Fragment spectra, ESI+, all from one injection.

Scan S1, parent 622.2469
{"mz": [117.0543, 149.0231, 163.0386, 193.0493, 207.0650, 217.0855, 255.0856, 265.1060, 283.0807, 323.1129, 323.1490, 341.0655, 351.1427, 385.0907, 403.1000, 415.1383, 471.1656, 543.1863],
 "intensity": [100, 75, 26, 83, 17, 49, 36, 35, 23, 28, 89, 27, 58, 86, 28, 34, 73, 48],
 "assignment": ["C5H9O3+", "C8H5O3+", "C9H7O3+", "C10H9O4+", "C11H11O4+", "C13H13O3+", "C12H15O6+", "C14H17O5+", "C13H15O7+", "", "", "C18H13O7+", "C18H23O7+", "C20H17O8+", "C20H19O9+", "C22H23O8+", "C28H25NO6+•", ""]}
What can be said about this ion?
Composition C30H40NO13+; not identified further. Likely class: Carboxylic acids and derivatives. Observed at 997 s.

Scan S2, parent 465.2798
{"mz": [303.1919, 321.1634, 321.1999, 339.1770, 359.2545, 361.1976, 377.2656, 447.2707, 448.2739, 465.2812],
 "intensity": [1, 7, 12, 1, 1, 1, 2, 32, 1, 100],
 "assignment": ["C17H28NaO3+ (C7H14O4 lost)", "", "", "C16H28NaO6+ (C8H14O lost)", "", "", "C21H38NaO4+ (C3H4O3 lost)", "C24H40NaO6+ (H2O lost)", "", "precursor"]}
Which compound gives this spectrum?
Likely formula C24H42O7 ([M+Na]+, ion C24H42NaO7+). Observed at 945 s.

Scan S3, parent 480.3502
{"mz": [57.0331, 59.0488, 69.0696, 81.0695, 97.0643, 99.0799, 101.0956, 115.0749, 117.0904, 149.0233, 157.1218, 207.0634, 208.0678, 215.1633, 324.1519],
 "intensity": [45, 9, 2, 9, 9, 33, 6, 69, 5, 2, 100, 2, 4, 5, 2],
 "assignment": ["C3H5O+", "C3H7O+", "", "C6H9+", "C6H9O+", "C6H11O+", "C6H13O+", "C6H11O2+", "C6H13O2+", "", "C9H17O2+", "", "", "C12H23O3+", ""]}
What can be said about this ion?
Likely formula C24H46O8 ([M+NH4]+, ion C24H50NO8+). Observed at 1018 s.

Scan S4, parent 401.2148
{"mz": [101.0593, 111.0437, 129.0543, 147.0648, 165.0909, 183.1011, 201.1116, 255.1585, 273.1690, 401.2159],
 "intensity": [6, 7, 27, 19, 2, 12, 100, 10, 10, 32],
 "assignment": ["C5H9O2+", "C6H7O2+", "C6H9O3+", "C6H11O4+", "", "C10H15O3+", "C10H17O4+", "C14H23O4+ (C6H10O4 lost)", "C14H25O5+ (C6H8O3 lost)", "precursor"]}
Annotation?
Composition C20H33O8+; not identified further. Likely class: Carboxylic acids and derivatives. Observed at 967 s.

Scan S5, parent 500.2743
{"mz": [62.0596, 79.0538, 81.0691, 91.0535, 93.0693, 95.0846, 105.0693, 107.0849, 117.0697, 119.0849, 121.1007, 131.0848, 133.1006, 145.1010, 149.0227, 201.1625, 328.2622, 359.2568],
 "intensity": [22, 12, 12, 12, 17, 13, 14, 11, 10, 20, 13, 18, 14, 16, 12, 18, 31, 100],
 "assignment": ["C2H8NO+", "C6H7+", "C6H9+", "C7H7+", "C7H9+", "C7H11+", "C8H9+", "C8H11+", "C9H9+", "C9H11+", "C9H13+", "C10H11+", "C10H13+", "C11H13+", "C8H5O3+", "C15H21+", "C22H34NO+ (C3H9O6P lost)", "C23H35O3+ (C2H8NO4P lost)"]}
What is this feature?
Level 3: LPE 20:5 | C25H42NO7P | [M+H]+. Observed at 1004 s.

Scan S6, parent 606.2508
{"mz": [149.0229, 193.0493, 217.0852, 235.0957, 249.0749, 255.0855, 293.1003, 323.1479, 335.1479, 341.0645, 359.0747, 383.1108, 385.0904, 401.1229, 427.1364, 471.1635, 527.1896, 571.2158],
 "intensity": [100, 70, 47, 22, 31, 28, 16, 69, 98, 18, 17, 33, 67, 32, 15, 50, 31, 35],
 "assignment": ["C8H5O3+", "C10H9O4+", "C13H13O3+", "C13H15O4+", "C13H13O5+", "C12H15O6+", "C15H17O6+", "C17H23O6+", "C18H23O6+", "C18H13O7+", "C18H15O8+", "C21H19O7+", "C20H17O8+", "C21H21O8+", "C23H23O8+ (C7H17NO4 lost)", "C25H27O9+ (C5H13NO3 lost)", "C28H31O10+ (C2H9NO2 lost)", "C30H35O11+ (H2O + NH3 lost)"]}
Best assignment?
Likely formula C30H36O12 ([M+NH4]+, ion C30H40NO12+). Observed at 1000 s.

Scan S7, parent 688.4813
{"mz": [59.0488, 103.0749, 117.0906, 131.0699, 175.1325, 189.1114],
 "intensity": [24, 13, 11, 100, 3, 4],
 "assignment": ["C3H7O+", "C5H11O2+", "C6H13O2+", "C6H11O3+", "", ""]}
Best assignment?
Likely formula C33H66O13 ([M+NH4]+, ion C33H70NO13+). Likely class: Organooxygen compounds. Observed at 997 s.
Ranked candidates for C33H66O13 [M+NH4]+: CC(O)COC(C)COC(C)COC(C)COC(C)COC(C)COC(C)COC(C)COC(C)COC(C)COC(C)C(=O)O (in silico) 10%; CC(O)COC(C)COC(C)COC(C)COC(C)COC(C)COC(C)COC(C)COC(C)COC(C)COCCC(=O)O 8%; other 82%

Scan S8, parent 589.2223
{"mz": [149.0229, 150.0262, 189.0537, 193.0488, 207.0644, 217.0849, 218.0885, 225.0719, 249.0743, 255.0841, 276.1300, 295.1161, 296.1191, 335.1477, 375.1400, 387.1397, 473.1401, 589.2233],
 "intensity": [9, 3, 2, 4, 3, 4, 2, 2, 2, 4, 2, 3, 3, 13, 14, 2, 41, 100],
 "assignment": ["C8H5O3+", "", "C11H9O3+", "C10H9O4+", "C11H11O4+", "C13H13O3+", "", "C9H14NaO5+", "C13H13O5+", "", "", "C15H19O6+", "", "C18H23O6+", "C18H24NaO7+", "C19H24NaO7+", "C22H26NaO10+ (C6H12O2 lost)", "precursor"]}
Annotation?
Likely formula C28H38O12 ([M+Na]+, ion C28H38NaO12+). Observed at 973 s.

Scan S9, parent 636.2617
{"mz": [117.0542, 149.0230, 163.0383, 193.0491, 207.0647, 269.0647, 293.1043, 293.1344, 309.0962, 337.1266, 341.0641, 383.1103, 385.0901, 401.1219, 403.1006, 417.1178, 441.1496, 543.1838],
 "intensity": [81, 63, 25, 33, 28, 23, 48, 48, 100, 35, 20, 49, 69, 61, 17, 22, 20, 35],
 "assignment": ["C5H9O3+", "C8H5O3+", "C9H7O3+", "C10H9O4+", "C11H11O4+", "C12H13O7+", "C18H15NO3+•", "", "C15H17O7+", "C17H21O7+", "C18H13O7+", "C21H19O7+", "C20H17O8+", "C21H21O8+", "C20H19O9+", "C21H21O9+", "", "C28H31O11+ (C3H11NO2 lost)"]}
Best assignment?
Composition C31H42NO13+; not identified further. Observed at 963 s.

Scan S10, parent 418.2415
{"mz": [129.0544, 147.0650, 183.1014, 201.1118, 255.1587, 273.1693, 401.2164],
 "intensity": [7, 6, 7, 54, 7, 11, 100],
 "assignment": ["C6H9O3+", "C6H11O4+", "C10H15O3+", "C10H17O4+", "C14H23O4+ (C6H13NO4 lost)", "C14H25O5+ (C6H11NO3 lost)", "C20H33O8+ (NH3 lost)"]}
What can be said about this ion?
Composition C20H36NO8+; not identified further. Likely class: Carboxylic acids and derivatives. Observed at 955 s.

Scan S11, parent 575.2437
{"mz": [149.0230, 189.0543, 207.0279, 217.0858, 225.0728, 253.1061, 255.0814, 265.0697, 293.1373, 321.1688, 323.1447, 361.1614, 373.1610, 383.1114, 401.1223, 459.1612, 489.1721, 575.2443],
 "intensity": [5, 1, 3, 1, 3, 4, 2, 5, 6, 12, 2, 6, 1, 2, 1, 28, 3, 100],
 "assignment": ["C8H5O3+", "C11H9O3+", "C10H7O5+", "C13H13O3+", "C9H14NaO5+", "C13H17O5+", "", "C13H13O6+", "C16H21O5+", "C18H25O5+", "C15H24NaO6+", "C18H26NaO6+", "C19H26NaO6+", "", "", "C22H28NaO9+ (C6H12O2 lost)", "C23H30NaO10+ (C5H10O lost)", "precursor"]}
What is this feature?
Likely formula C28H40O11 ([M+Na]+, ion C28H40NaO11+). Observed at 990 s.

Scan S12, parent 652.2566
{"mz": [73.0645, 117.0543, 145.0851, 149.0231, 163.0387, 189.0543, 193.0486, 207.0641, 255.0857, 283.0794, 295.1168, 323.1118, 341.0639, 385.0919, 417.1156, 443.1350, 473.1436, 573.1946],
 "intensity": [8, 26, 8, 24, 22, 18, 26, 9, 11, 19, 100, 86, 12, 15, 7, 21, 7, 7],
 "assignment": ["C4H9O+", "C5H9O3+", "C7H13O3+", "C8H5O3+", "C9H7O3+", "C11H9O3+", "C10H9O4+", "C11H11O4+", "C12H15O6+", "C13H15O7+", "C15H19O6+", "C16H19O7+", "C18H13O7+", "", "C21H21O9+", "", "C24H25O10+ (C7H17NO4 lost)", "C29H33O12+ (C2H9NO2 lost)"]}
What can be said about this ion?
Likely formula C31H38O14 ([M+NH4]+, ion C31H42NO14+). Observed at 949 s.

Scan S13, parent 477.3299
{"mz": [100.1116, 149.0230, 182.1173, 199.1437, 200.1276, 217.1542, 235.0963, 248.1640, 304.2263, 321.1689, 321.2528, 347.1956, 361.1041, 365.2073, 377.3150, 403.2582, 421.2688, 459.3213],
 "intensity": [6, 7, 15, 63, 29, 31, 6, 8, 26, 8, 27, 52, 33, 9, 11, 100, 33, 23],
 "assignment": ["C6H14N+", "C8H5O3+", "C10H16NO2+", "C10H19N2O2+", "C10H18NO3+", "C10H21N2O3+", "C13H15O4+", "C15H22NO2+", "C19H30NO2+ (C8H15NO3 lost)", "C18H25O5+ (C9H20N2 lost)", "C19H33N2O2+ (C8H12O3 lost)", "C19H27N2O4+ (C8H18O lost)", "", "", "C23H41N2O2+ (C4H4O3 lost)", "C23H35N2O4+ (C4H10O lost)", "C23H37N2O5+ (C4H8 lost)", "C27H43N2O4+ (H2O lost)"]}
Best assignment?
Composition C27H45N2O5+; not identified further. Observed at 928 s.

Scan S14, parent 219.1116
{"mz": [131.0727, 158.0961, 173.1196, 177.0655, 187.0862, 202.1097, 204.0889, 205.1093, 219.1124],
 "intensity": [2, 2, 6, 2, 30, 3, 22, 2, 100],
 "assignment": ["", "C11H12N+ (CH3NO2 lost)", "", "C9H9N2O2+ (C3H6 lost)", "C11H11N2O+ (CH4O lost)", "", "C11H12N2O2+•", "", "precursor"]}
What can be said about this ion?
Likely formula C12H14N2O2 ([M+H]+, ion C12H15N2O2+). Observed at 946 s.
Ranked candidates for C12H14N2O2 [M+H]+: 2,2,4-trimethyl-6-nitro-1H-quinoline, CC1=CC(C)(C)Nc2ccc([N+](=O)[O-])cc21 31%; 2,2,4-trimethyl-7-nitro-1H-quinoline, CC1=CC(C)(C)Nc2cc([N+](=O)[O-])ccc21 21%; 1,3,3-trimethyl-2-methylidene-5-nitroindole, C=C1N(C)c2ccc([N+](=O)[O-])cc2C1(C)C 6%; other 42%

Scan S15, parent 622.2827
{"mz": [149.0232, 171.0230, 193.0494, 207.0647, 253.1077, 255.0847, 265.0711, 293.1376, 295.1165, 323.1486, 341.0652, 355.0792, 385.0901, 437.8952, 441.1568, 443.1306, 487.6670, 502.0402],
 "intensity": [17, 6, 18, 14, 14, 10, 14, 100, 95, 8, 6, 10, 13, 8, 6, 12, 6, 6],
 "assignment": ["C8H5O3+", "", "C10H9O4+", "C11H11O4+", "", "C12H15O6+", "", "C16H21O5+", "C15H19O6+", "C17H23O6+", "C18H13O7+", "", "", "", "", "", "", ""]}
Annotation?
Likely formula C31H40O12 ([M+NH4]+, ion C31H44NO12+). Likely class: Carboxylic acids and derivatives. Observed at 956 s.

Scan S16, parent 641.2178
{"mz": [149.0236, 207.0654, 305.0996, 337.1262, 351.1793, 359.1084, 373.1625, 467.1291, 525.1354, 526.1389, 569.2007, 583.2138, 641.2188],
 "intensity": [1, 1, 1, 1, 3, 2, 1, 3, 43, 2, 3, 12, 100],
 "assignment": ["", "", "", "", "C19H27O6+", "", "", "C23H24NaO9+ (C8H14O4 lost)", "C25H26NaO11+ (C6H12O2 lost)", "", "C30H33O11+ (CH5NaO2 lost)", "", "precursor"]}
Identity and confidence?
Likely formula C31H38O13 ([M+Na]+, ion C31H38NaO13+). Observed at 990 s.

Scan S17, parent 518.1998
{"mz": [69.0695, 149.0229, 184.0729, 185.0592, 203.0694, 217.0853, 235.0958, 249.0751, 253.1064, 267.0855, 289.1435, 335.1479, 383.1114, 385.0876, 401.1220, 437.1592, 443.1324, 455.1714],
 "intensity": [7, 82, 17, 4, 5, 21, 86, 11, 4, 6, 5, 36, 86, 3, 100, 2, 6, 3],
 "assignment": ["C5H9+", "C8H5O3+", "C9H12O4+•", "C12H9O2+", "C12H11O3+", "C13H13O3+", "C13H15O4+", "C13H13O5+", "C13H17O5+", "C13H15O6+", "C17H21O4+", "C18H23O6+ (C8H9NO4 lost)", "C21H19O7+ (C5H13NO3 lost)", "", "C21H21O8+ (C5H11NO2 lost)", "", "C23H23O9+ (C3H9NO lost)", ""]}
What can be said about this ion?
Likely formula C26H28O10 ([M+NH4]+, ion C26H32NO10+). Likely class: Benzene and substituted derivatives. Observed at 990 s.

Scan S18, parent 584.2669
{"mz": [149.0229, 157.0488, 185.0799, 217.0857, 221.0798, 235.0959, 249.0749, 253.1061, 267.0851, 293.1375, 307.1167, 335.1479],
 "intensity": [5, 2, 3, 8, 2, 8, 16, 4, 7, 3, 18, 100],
 "assignment": ["C8H5O3+", "", "", "C13H13O3+", "", "C13H15O4+", "C13H13O5+", "", "C13H15O6+", "", "C16H19O6+", "C18H23O6+"]}
Identity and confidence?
Likely formula C28H38O12 ([M+NH4]+, ion C28H42NO12+). Observed at 974 s.

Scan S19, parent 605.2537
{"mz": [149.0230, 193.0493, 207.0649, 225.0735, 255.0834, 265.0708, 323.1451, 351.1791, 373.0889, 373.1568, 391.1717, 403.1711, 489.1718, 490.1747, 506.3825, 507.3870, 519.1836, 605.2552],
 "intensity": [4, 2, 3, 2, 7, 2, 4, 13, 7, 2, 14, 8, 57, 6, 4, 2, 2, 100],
 "assignment": ["C8H5O3+", "", "C11H11O4+", "", "C10H16NaO6+", "", "C15H24NaO6+", "C19H27O6+", "C17H18NaO8+", "", "C19H28NaO7+", "C20H28NaO7+", "C23H30NaO10+ (C6H12O2 lost)", "", "", "", "", "precursor"]}
Best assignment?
Likely formula C29H42O12 ([M+Na]+, ion C29H42NaO12+). Observed at 949 s.

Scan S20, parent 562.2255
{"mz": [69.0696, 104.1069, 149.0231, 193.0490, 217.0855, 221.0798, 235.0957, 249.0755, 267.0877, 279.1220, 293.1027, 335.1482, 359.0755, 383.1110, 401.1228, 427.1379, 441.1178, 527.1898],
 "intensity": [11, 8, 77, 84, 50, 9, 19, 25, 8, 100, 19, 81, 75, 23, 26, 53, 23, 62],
 "assignment": ["C5H9+", "", "C8H5O3+", "C10H9O4+", "C13H13O3+", "C12H13O4+", "C13H15O4+", "C13H13O5+", "", "C15H19O5+", "", "C18H23O6+", "C18H15O8+", "C21H19O7+ (C7H17NO4 lost)", "C21H21O8+ (C7H15NO3 lost)", "C23H23O8+ (C5H13NO3 lost)", "", "C28H31O10+ (H2O + NH3 lost)"]}
Which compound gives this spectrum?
Likely formula C28H32O11 ([M+NH4]+, ion C28H36NO11+). Observed at 998 s.

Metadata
Source given for the study: environmental samples
MS platform: LTQ Orbitrap Elite
Preparation in this study: 1 L bulk water filtered (0.2 um), dissolved organic matter extracted by solid phase extraction on PPL (200 mg); LTQ Orbitrap Elite LC-MS.
Extract: solid phase extraction, PPL 200 mg
Material: bulk seawater dissolved organic matter
Title: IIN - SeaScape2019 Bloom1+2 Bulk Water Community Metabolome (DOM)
Keywords: Exometabolome, DOM, non-targeted Metabolomics, Ocean Community Metabolome
